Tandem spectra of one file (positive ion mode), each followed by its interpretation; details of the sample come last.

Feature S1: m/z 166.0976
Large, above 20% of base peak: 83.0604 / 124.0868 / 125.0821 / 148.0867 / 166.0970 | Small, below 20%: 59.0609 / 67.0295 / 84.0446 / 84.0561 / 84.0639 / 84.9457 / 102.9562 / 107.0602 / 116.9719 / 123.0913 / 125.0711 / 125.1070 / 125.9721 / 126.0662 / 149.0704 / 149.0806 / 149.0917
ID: Likely formula C8H11N3O ([M+H]+, ion C8H12N3O+). Retention time: 4.7 min.
Assigned peaks: 83.0604 = C4H7N2+; 84.0446 = C4H6NO+; 107.0602 = C6H7N2+; 124.0868 = C6H10N3+; 125.0711 = C6H9N2O+; 148.0867 = C8H10N3+; 166.0970 = C8H12N3O+ (precursor)

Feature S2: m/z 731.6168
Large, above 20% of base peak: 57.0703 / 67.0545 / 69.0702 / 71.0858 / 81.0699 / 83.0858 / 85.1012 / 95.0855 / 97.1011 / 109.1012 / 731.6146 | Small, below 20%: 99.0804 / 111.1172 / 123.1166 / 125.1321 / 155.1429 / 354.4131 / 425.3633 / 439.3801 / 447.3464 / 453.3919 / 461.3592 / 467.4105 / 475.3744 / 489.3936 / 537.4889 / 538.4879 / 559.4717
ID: Tentative composition C44H84NaO6+. Retention time: 4.7 min.
Assigned peaks: 57.0703 = C4H9+; 67.0545 = C5H7+; 69.0702 = C5H9+; 71.0858 = C5H11+; 81.0699 = C6H9+; 83.0858 = C6H11+; 85.1012 = C6H13+; 95.0855 = C7H11+; 97.1011 = C7H13+; 99.0804 = C6H11O+; 109.1012 = C8H13+; 111.1172 = C8H15+; 123.1166 = C9H15+; 155.1429 = C10H19O+; 425.3633 = C26H49O4+; 439.3801 = C27H51O4+; 447.3464 = C26H48NaO4+; 461.3592 = C27H50NaO4+; 467.4105 = C29H55O4+; 475.3744 = C28H52NaO4+; 489.3936 = C29H54NaO4+; 537.4889 = C34H65O4+; 559.4717 = C34H64NaO4+; 731.6146 = C44H84NaO6+ (precursor)

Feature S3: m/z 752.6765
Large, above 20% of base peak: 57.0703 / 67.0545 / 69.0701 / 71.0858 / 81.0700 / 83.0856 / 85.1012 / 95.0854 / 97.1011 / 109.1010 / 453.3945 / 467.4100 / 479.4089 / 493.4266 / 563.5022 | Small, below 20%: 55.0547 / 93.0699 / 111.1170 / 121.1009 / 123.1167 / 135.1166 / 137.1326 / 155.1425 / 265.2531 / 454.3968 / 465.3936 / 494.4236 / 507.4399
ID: triacylglycerol; TG 43:1; C46H86O6; [M+NH4]+. Retention time: 4.7 min.
Assigned peaks: 55.0547 = C4H7+; 57.0703 = C4H9+; 67.0545 = C5H7+; 69.0701 = C5H9+; 71.0858 = C5H11+; 81.0700 = C6H9+; 83.0856 = C6H11+; 85.1012 = C6H13+; 93.0699 = C7H9+; 95.0854 = C7H11+; 97.1011 = C7H13+; 109.1010 = C8H13+; 111.1170 = C8H15+; 121.1009 = C9H13+; 123.1167 = C9H15+; 135.1166 = C10H15+; 137.1326 = C10H17+; 155.1425 = C10H19O+; 265.2531 = C18H33O+; 453.3945 = C28H53O4+; 465.3936 = C29H53O4+; 467.4100 = C29H55O4+; 479.4089 = C30H55O4+; 493.4266 = C31H57O4+; 507.4399 = C32H59O4+; 563.5022 = C36H67O4+

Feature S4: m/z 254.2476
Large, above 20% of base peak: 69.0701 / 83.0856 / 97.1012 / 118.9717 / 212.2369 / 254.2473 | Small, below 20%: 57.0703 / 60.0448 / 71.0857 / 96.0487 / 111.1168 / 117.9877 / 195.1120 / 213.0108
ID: Composition C16H32NO+; not identified further. Retention time: 4.9 min.
Ranked candidates: N-(3-hydroxytetradecan-2-yl)acetamide, CCCCCCCCCCCC(O)C(C)NC(C)=O as [M+H-H2O]+ (0.24); N-[(Z)-tetradec-9-enyl]acetamide, CCCCC=CCCCCCCCCNC(C)=O as [M+H]+ (0.15); not listed (0.61)
Assigned peaks: 57.0703 = C4H9+; 60.0448 = C2H6NO+; 69.0701 = C5H9+; 71.0857 = C5H11+; 83.0856 = C6H11+; 97.1012 = C7H13+; 111.1168 = C8H15+; 212.2369 = C14H30N+; 254.2473 = C16H32NO+ (precursor)

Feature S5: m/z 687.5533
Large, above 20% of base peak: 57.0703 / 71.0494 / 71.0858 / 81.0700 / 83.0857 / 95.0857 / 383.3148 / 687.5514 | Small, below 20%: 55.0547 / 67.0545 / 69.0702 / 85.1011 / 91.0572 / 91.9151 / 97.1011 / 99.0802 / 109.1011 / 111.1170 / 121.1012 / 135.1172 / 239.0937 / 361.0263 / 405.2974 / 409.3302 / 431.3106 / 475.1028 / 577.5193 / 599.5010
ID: Likely formula C41H76O6 ([M+Na]+, ion C41H76NaO6+). Retention time: 4.9 min.
Assigned peaks: 55.0547 = C4H7+; 57.0703 = C4H9+; 67.0545 = C5H7+; 69.0702 = C5H9+; 71.0494 = C4H7O+; 71.0858 = C5H11+; 81.0700 = C6H9+; 83.0857 = C6H11+; 85.1011 = C6H13+; 95.0857 = C7H11+; 97.1011 = C7H13+; 99.0802 = C6H11O+; 109.1011 = C8H13+; 111.1170 = C8H15+; 121.1012 = C9H13+; 135.1172 = C10H15+; 405.2974 = C23H42NaO4+; 431.3106 = C25H44NaO4+; 687.5514 = C41H76NaO6+ (precursor)

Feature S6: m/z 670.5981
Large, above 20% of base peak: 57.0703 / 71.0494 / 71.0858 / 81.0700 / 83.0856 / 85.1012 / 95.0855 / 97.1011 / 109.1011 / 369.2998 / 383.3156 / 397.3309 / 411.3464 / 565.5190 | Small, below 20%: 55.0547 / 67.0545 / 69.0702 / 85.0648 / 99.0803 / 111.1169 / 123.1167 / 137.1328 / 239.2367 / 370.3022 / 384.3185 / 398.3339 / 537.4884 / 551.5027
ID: Level 3: TG 37:0 | C40H76O6 | [M+NH4]+. Retention time: 5.0 min.
Assigned peaks: 55.0547 = C4H7+; 57.0703 = C4H9+; 67.0545 = C5H7+; 69.0702 = C5H9+; 71.0494 = C4H7O+; 71.0858 = C5H11+; 81.0700 = C6H9+; 83.0856 = C6H11+; 85.0648 = C5H9O+; 85.1012 = C6H13+; 95.0855 = C7H11+; 97.1011 = C7H13+; 99.0803 = C6H11O+; 109.1011 = C8H13+; 111.1169 = C8H15+; 123.1167 = C9H15+; 137.1328 = C10H17+; 239.2367 = C16H31O+; 369.2998 = C22H41O4+; 383.3156 = C23H43O4+; 397.3309 = C24H45O4+; 411.3464 = C25H47O4+; 537.4884 = C34H65O4+; 551.5027 = C35H67O4+; 565.5190 = C36H69O4+

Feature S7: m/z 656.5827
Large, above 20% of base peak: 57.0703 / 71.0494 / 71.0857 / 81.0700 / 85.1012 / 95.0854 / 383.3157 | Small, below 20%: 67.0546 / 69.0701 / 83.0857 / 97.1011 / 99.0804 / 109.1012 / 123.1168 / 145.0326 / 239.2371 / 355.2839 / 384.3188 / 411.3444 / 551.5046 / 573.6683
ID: Likely formula C39H74O6 ([M+NH4]+, ion C39H78NO6+). Retention time: 5.0 min.
Assigned peaks: 57.0703 = C4H9+; 67.0546 = C5H7+; 69.0701 = C5H9+; 71.0494 = C4H7O+; 71.0857 = C5H11+; 81.0700 = C6H9+; 83.0857 = C6H11+; 85.1012 = C6H13+; 95.0854 = C7H11+; 97.1011 = C7H13+; 109.1012 = C8H13+; 123.1168 = C9H15+; 239.2371 = C16H31O+; 355.2839 = C21H39O4+; 383.3157 = C23H43O4+; 411.3444 = C25H47O4+; 551.5046 = C35H67O4+

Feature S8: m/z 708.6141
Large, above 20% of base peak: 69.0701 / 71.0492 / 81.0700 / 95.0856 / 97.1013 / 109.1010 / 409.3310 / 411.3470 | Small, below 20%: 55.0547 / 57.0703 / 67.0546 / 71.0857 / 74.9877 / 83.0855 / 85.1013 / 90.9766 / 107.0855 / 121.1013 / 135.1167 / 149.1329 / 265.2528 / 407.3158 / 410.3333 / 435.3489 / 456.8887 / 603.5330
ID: Likely formula C43H78O6 ([M+NH4]+, ion C43H82NO6+). Likely class: Glycerolipids. Retention time: 5.0 min.
Assigned peaks: 55.0547 = C4H7+; 57.0703 = C4H9+; 67.0546 = C5H7+; 69.0701 = C5H9+; 71.0492 = C4H7O+; 71.0857 = C5H11+; 81.0700 = C6H9+; 83.0855 = C6H11+; 85.1013 = C6H13+; 95.0856 = C7H11+; 97.1013 = C7H13+; 107.0855 = C8H11+; 109.1010 = C8H13+; 121.1013 = C9H13+; 135.1167 = C10H15+; 149.1329 = C11H17+; 265.2528 = C18H33O+; 407.3158 = C25H43O4+; 409.3310 = C25H45O4+; 411.3470 = C25H47O4+; 435.3489 = C27H47O4+; 603.5330 = C39H71O4+

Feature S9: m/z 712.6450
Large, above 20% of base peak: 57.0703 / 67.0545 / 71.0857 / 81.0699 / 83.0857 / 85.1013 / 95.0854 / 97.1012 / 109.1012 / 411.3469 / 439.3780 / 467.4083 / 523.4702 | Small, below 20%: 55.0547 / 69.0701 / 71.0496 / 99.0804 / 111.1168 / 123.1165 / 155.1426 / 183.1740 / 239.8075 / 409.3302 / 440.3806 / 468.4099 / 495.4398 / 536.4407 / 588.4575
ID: Level 3: TG 40:0 | C43H82O6 | [M+NH4]+. Retention time: 5.1 min.
Assigned peaks: 55.0547 = C4H7+; 57.0703 = C4H9+; 67.0545 = C5H7+; 69.0701 = C5H9+; 71.0496 = C4H7O+; 71.0857 = C5H11+; 81.0699 = C6H9+; 83.0857 = C6H11+; 85.1013 = C6H13+; 95.0854 = C7H11+; 97.1012 = C7H13+; 99.0804 = C6H11O+; 109.1012 = C8H13+; 111.1168 = C8H15+; 123.1165 = C9H15+; 155.1426 = C10H19O+; 183.1740 = C12H23O+; 411.3469 = C25H47O4+; 439.3780 = C27H51O4+; 467.4083 = C29H55O4+; 495.4398 = C31H59O4+; 523.4702 = C33H63O4+

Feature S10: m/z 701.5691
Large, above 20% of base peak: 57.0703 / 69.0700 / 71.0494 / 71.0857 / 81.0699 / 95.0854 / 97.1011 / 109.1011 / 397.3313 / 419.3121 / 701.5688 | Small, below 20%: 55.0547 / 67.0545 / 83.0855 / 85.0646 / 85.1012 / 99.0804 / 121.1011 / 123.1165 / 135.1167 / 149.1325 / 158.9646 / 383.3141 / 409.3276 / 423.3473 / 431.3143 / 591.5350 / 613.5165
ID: Tentative composition C42H78NaO6+. Retention time: 5.1 min.
Assigned peaks: 55.0547 = C4H7+; 57.0703 = C4H9+; 67.0545 = C5H7+; 69.0700 = C5H9+; 71.0494 = C4H7O+; 71.0857 = C5H11+; 81.0699 = C6H9+; 83.0855 = C6H11+; 85.0646 = C5H9O+; 85.1012 = C6H13+; 95.0854 = C7H11+; 97.1011 = C7H13+; 99.0804 = C6H11O+; 109.1011 = C8H13+; 121.1011 = C9H13+; 123.1165 = C9H15+; 135.1167 = C10H15+; 149.1325 = C11H17+; 397.3313 = C24H45O4+; 409.3276 = C23H46NaO4+; 419.3121 = C24H44NaO4+; 423.3473 = C26H47O4+; 431.3143 = C25H44NaO4+; 701.5688 = C42H78NaO6+ (precursor)

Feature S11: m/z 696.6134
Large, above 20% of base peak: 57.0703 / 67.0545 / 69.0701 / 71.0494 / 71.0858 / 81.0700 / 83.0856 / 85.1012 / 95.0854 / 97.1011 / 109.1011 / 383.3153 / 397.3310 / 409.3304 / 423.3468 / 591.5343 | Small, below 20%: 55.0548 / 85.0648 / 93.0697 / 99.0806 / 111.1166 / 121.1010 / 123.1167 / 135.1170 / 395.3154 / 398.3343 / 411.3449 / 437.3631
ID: Lipid: TG 39:1 (C42H78O6, [M+NH4]+). Retention time: 5.1 min.
Assigned peaks: 55.0548 = C4H7+; 57.0703 = C4H9+; 67.0545 = C5H7+; 69.0701 = C5H9+; 71.0494 = C4H7O+; 71.0858 = C5H11+; 81.0700 = C6H9+; 83.0856 = C6H11+; 85.0648 = C5H9O+; 85.1012 = C6H13+; 93.0697 = C7H9+; 95.0854 = C7H11+; 97.1011 = C7H13+; 99.0806 = C6H11O+; 109.1011 = C8H13+; 111.1166 = C8H15+; 121.1010 = C9H13+; 123.1167 = C9H15+; 135.1170 = C10H15+; 383.3153 = C23H43O4+; 395.3154 = C24H43O4+; 397.3310 = C24H45O4+; 409.3304 = C25H45O4+; 411.3449 = C25H47O4+; 423.3468 = C26H47O4+; 437.3631 = C27H49O4+; 591.5343 = C38H71O4+

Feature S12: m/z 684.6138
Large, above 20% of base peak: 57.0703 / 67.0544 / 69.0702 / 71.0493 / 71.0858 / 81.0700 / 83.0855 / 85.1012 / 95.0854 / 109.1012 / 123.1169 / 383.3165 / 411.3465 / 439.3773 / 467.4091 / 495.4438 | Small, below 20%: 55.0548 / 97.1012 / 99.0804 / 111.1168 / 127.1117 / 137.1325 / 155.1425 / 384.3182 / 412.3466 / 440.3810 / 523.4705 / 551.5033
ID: Lipid: TG 38:0 (C41H78O6, [M+NH4]+). Retention time: 5.2 min.
Assigned peaks: 55.0548 = C4H7+; 57.0703 = C4H9+; 67.0544 = C5H7+; 69.0702 = C5H9+; 71.0493 = C4H7O+; 71.0858 = C5H11+; 81.0700 = C6H9+; 83.0855 = C6H11+; 85.1012 = C6H13+; 95.0854 = C7H11+; 97.1012 = C7H13+; 99.0804 = C6H11O+; 109.1012 = C8H13+; 111.1168 = C8H15+; 123.1169 = C9H15+; 127.1117 = C8H15O+; 137.1325 = C10H17+; 155.1425 = C10H19O+; 383.3165 = C23H43O4+; 411.3465 = C25H47O4+; 439.3773 = C27H51O4+; 467.4091 = C29H55O4+; 523.4705 = C33H63O4+; 551.5033 = C35H67O4+

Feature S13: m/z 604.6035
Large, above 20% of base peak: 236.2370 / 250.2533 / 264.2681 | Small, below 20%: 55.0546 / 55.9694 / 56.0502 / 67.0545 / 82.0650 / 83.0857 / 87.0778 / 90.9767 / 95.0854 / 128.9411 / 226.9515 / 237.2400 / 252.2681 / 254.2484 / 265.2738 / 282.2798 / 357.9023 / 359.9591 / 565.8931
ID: Cer 40:1;O2, C40H79NO3, [M+H-H2O]+; ceramide by its class-specific fragments. Retention time: 5.2 min.
Assigned peaks: 67.0545 = C5H7+; 82.0650 = C5H8N+; 83.0857 = C6H11+; 95.0854 = C7H11+; 236.2370 = C16H30N+; 250.2533 = C17H32N+; 252.2681 = C17H34N+; 254.2484 = C16H32NO+; 264.2681 = C18H34N+; 282.2798 = C18H36NO+

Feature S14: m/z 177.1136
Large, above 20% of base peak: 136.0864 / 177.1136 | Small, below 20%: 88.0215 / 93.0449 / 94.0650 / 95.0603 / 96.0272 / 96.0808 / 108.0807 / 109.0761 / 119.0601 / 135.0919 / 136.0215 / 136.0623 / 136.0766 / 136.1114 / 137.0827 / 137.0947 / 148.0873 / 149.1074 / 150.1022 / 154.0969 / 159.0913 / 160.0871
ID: Composition C9H13N4+; not identified further. Retention time: 5.2 min.
Assigned peaks: 93.0449 = C5H5N2+; 94.0650 = C6H8N+; 95.0603 = C5H7N2+; 96.0808 = C6H10N+; 108.0807 = C7H10N+; 109.0761 = C6H9N2+; 119.0601 = C7H7N2+; 135.0919 = C8H11N2+; 136.0864 = C7H10N3+; 137.0827 = C6H9N4+; 137.0947 = C7H11N3+•; 148.0873 = C8H10N3+; 150.1022 = C8H12N3+; 160.0871 = C9H10N3+; 177.1136 = C9H13N4+ (precursor)

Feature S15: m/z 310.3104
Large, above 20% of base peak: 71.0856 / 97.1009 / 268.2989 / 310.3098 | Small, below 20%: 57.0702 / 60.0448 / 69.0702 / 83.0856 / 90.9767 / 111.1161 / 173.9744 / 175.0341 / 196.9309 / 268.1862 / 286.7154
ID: Composition C20H40NO+; not identified further. Retention time: 5.3 min.
Ranked candidates for C20H39NO [M+H]+: N-[(Z)-octadec-9-enyl]acetamide, CCCCCCCCC=CCCCCCCCCNC(C)=O (0.30); not listed (0.70)
Assigned peaks: 57.0702 = C4H9+; 60.0448 = C2H6NO+; 69.0702 = C5H9+; 71.0856 = C5H11+; 83.0856 = C6H11+; 97.1009 = C7H13+; 111.1161 = C8H15+; 268.2989 = C18H38N+; 310.3098 = C20H40NO+ (precursor)

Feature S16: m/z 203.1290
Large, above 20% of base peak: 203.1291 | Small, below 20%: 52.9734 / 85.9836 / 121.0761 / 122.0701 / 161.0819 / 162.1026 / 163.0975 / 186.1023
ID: Composition C11H15N4+; not identified further. Retention time: 5.4 min.
Assigned peaks: 121.0761 = C7H9N2+; 161.0819 = C8H9N4+; 162.1026 = C9H12N3+; 163.0975 = C8H11N4+; 186.1023 = C11H12N3+; 203.1291 = C11H15N4+ (precursor)

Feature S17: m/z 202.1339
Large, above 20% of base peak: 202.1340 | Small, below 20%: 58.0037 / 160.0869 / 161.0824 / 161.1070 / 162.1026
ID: Composition C12H16N3+; not identified further. Retention time: 5.4 min.
Assigned peaks: 160.0869 = C9H10N3+; 161.1070 = C10H13N2+; 162.1026 = C9H12N3+; 202.1340 = C12H16N3+ (precursor)

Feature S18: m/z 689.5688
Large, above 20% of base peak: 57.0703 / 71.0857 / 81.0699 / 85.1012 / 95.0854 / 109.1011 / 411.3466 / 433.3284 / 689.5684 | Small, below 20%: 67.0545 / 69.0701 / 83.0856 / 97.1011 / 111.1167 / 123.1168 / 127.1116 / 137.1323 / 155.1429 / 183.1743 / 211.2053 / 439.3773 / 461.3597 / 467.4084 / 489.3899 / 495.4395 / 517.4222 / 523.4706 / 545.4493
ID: Tentative composition C41H78NaO6+. Retention time: 5.4 min.
Assigned peaks: 57.0703 = C4H9+; 67.0545 = C5H7+; 69.0701 = C5H9+; 71.0857 = C5H11+; 81.0699 = C6H9+; 83.0856 = C6H11+; 85.1012 = C6H13+; 95.0854 = C7H11+; 97.1011 = C7H13+; 109.1011 = C8H13+; 111.1167 = C8H15+; 123.1168 = C9H15+; 127.1116 = C8H15O+; 137.1323 = C10H17+; 155.1429 = C10H19O+; 183.1743 = C12H23O+; 211.2053 = C14H27O+; 433.3284 = C25H46NaO4+; 461.3597 = C27H50NaO4+; 489.3899 = C29H54NaO4+; 517.4222 = C31H58NaO4+; 689.5684 = C41H78NaO6+ (precursor)

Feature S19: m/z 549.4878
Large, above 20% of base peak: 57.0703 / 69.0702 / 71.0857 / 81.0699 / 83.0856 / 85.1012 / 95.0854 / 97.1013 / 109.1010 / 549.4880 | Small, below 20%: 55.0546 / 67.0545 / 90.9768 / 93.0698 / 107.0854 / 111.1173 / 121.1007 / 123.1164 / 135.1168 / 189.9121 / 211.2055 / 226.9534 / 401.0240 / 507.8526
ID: Composition C35H65O4+; not identified further. Likely class: Glycerolipids. Retention time: 5.4 min.
Assigned peaks: 55.0546 = C4H7+; 57.0703 = C4H9+; 67.0545 = C5H7+; 69.0702 = C5H9+; 71.0857 = C5H11+; 81.0699 = C6H9+; 83.0856 = C6H11+; 85.1012 = C6H13+; 93.0698 = C7H9+; 95.0854 = C7H11+; 97.1013 = C7H13+; 107.0854 = C8H11+; 109.1010 = C8H13+; 111.1173 = C8H15+; 121.1007 = C9H13+; 123.1164 = C9H15+; 135.1168 = C10H15+; 211.2055 = C14H27O+; 549.4880 = C35H65O4+ (precursor)

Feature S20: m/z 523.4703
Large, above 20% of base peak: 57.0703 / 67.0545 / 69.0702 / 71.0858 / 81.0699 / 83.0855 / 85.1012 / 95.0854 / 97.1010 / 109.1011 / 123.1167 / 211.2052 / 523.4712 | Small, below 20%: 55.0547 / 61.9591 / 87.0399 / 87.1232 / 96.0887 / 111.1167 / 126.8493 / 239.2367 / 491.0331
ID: Likely formula C33H64O5 ([M+H-H2O]+, ion C33H63O4+). Retention time: 5.4 min.
Assigned peaks: 55.0547 = C4H7+; 57.0703 = C4H9+; 67.0545 = C5H7+; 69.0702 = C5H9+; 71.0858 = C5H11+; 81.0699 = C6H9+; 83.0855 = C6H11+; 85.1012 = C6H13+; 95.0854 = C7H11+; 97.1010 = C7H13+; 109.1011 = C8H13+; 111.1167 = C8H15+; 123.1167 = C9H15+; 211.2052 = C14H27O+; 239.2367 = C16H31O+; 523.4712 = C33H63O4+ (precursor)

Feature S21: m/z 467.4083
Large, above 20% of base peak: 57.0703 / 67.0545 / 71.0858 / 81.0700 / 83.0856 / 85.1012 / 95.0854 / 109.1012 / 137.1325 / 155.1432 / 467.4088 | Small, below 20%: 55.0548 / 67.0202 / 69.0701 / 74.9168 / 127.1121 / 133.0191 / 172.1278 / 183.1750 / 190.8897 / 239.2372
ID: Tentative composition C29H55O4+. Retention time: 5.5 min.
Assigned peaks: 55.0548 = C4H7+; 57.0703 = C4H9+; 67.0545 = C5H7+; 69.0701 = C5H9+; 71.0858 = C5H11+; 81.0700 = C6H9+; 83.0856 = C6H11+; 85.1012 = C6H13+; 95.0854 = C7H11+; 109.1012 = C8H13+; 127.1121 = C8H15O+; 137.1325 = C10H17+; 155.1432 = C10H19O+; 183.1750 = C12H23O+; 239.2372 = C16H31O+; 467.4088 = C29H55O4+ (precursor)

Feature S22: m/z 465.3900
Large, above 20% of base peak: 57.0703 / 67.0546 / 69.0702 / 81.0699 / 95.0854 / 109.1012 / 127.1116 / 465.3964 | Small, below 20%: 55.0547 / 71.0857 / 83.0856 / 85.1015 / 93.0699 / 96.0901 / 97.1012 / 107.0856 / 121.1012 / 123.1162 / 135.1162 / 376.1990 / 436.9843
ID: Likely formula C29H54O5 ([M+H-H2O]+, ion C29H53O4+). Retention time: 5.5 min.
Assigned peaks: 55.0547 = C4H7+; 57.0703 = C4H9+; 67.0546 = C5H7+; 69.0702 = C5H9+; 71.0857 = C5H11+; 81.0699 = C6H9+; 83.0856 = C6H11+; 85.1015 = C6H13+; 93.0699 = C7H9+; 95.0854 = C7H11+; 97.1012 = C7H13+; 107.0856 = C8H11+; 109.1012 = C8H13+; 121.1012 = C9H13+; 123.1162 = C9H15+; 127.1116 = C8H15O+; 135.1162 = C10H15+; 465.3964 = C29H53O4+ (precursor)

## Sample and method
MS platform: Q Exactive
Method: C18 RP-UHPLC positive, Q Exactive
Run type: blank
Data set: cheese cultures - Jan 2018
Tags: cheese, bacteria, fungi, untargeted
